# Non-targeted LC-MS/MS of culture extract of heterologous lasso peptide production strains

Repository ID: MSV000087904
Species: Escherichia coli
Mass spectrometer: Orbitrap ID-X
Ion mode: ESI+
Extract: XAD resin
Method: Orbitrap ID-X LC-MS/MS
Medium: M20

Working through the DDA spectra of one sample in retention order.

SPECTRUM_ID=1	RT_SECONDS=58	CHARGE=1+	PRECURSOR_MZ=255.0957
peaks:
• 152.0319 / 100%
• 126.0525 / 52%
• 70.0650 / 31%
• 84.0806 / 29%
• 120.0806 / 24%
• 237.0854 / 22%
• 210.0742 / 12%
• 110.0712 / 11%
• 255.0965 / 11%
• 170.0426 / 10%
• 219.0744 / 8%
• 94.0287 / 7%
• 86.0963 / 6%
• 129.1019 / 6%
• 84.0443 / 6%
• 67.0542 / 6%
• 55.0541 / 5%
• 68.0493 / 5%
Fragments: 152.0319 C5H7NNaO3+, 126.0525 C4H9NNaO2+. Likely formula C9H16N2O5 ([M+Na]+, ion C9H16N2NaO5+). Likely class: Carboxylic acids and derivatives.
Possible structures for C9H16N2O5 [M+Na]+ (probability): gamma-Glutamyl-2-aminobutyric acid, CCC(NC(=O)CCC(N)C(=O)O)C(=O)O: 0.17; something else: 0.83

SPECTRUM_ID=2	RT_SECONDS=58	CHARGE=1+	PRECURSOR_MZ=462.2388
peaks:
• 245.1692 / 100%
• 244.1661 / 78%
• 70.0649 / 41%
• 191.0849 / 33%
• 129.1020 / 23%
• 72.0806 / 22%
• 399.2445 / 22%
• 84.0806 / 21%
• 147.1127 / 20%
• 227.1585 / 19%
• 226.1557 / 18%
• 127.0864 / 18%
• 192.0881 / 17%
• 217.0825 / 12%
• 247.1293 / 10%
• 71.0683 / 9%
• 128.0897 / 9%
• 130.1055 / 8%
Likely formula C19H35N5O6S ([M+H]+, ion C19H36N5O6S+). Likely class: Polypeptides.

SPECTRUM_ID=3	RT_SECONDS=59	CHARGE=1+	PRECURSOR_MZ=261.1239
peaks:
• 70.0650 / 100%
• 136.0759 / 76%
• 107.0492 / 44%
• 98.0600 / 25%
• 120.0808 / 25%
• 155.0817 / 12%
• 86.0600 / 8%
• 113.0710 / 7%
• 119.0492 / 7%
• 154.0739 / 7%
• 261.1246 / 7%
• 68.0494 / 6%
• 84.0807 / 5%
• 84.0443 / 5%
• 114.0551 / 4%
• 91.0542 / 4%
Assigned ions: 155.0817 C7H11N2O2+, 136.0759 C8H10NO+, 113.0710 C5H9N2O+, 107.0492 C7H7O+, 98.0600 C5H8NO+, 70.0650 C4H8N+. Level 2: cyclo(tyrosyl-prolyl) | C14H16N2O3 | [M+H]+ | O=C1C(Cc2ccc(O)cc2)N=C(O)C2CCCN12. (Organic acids and derivatives / Carboxylic acids and derivatives)

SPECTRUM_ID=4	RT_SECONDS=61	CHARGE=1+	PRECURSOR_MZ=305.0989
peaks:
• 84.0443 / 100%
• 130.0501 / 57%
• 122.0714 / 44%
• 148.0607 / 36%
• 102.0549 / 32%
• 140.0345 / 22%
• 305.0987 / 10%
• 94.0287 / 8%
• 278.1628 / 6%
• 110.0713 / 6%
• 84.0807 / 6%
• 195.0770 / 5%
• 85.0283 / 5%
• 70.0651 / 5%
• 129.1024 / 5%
Fragment formulas: 148.0607 C5H10NO4+, 130.0501 C5H8NO3+, 84.0443 C4H6NO+. Likely formula C11H16N2O8 ([M+H]+, ion C11H17N2O8+). Likely class: Carboxylic acids and derivatives.
Possible structures for C11H16N2O8 [M+H]+ (probability): NC(CCC(=O)O)C(=O)C(=O)NC(CCC(=O)O)C(=O)O: 0.05; O=C(O)CCC(N=CNC(CCC(=O)O)C(=O)O)C(=O)O (in silico): 0.05; something else: 0.90

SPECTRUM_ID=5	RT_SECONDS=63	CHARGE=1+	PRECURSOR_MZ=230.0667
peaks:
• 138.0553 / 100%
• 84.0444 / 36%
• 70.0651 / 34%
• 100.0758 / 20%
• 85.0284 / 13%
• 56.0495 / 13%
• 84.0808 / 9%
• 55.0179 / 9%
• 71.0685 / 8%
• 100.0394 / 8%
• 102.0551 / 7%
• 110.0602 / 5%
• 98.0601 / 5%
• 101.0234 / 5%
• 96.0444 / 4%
Assigned ions: 138.0553 C7H8NO2+, 100.0758 C5H10NO+, 85.0284 C4H5O2+, 84.0444 C4H6NO+, 70.0651 C4H8N+, 56.0495 C3H6N+. Composition C9H12NO6+; not identified further. Likely class: Carboxylic acids and derivatives.

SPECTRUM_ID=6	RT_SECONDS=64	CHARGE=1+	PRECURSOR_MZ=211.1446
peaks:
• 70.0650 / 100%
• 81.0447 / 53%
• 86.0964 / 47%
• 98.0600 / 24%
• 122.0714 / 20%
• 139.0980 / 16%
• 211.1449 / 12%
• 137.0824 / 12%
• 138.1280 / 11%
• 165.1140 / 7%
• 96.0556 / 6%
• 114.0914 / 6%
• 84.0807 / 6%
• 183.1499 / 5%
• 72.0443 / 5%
Fragment formulas: 138.1280 C9H16N+, 98.0600 C5H8NO+, 86.0964 C5H12N+, 70.0650 C4H8N+. Formula C11H18N2O2, ion [M+H]+. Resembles Cyclo(proline-leucine) (CC(C)CC1NC(=O)C2CCCN2C1=O) but not peak for peak; possibly an isomer. Belongs to Organic acids and derivatives / Carboxylic acids and derivatives.

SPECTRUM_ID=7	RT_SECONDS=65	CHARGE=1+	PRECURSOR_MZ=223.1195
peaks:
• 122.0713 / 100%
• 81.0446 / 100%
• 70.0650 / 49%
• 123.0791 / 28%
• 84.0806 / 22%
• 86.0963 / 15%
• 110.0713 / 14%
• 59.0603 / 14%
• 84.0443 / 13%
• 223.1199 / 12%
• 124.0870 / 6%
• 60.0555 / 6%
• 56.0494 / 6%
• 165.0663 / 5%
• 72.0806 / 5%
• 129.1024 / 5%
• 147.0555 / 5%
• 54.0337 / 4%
Peaks explained: 122.0713 C6H8N3+, 81.0446 C4H5N2+. Ion formula probably C10H15N4O2+.

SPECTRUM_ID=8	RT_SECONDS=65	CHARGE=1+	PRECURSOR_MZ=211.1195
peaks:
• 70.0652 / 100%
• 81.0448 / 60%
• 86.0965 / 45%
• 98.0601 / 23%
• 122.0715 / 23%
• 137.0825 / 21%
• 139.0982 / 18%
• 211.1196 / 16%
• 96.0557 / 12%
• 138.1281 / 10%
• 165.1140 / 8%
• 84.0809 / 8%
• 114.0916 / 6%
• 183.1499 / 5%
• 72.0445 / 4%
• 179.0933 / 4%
Peaks explained: 98.0601 C5H8NO+, 86.0965 C5H12N+, 81.0448 C4H5N2+, 70.0652 C4H8N+. Likely formula C9H14N4O2 ([M+H]+, ion C9H15N4O2+).
Possible structures for C9H14N4O2 [M+H]+ (probability): Cc1ncc(CNC(=O)C(C)O)c(N)n1 (in silico): 0.09; Cc1ncc(CN(C=O)CCO)c(N)n1: 0.04; something else: 0.87
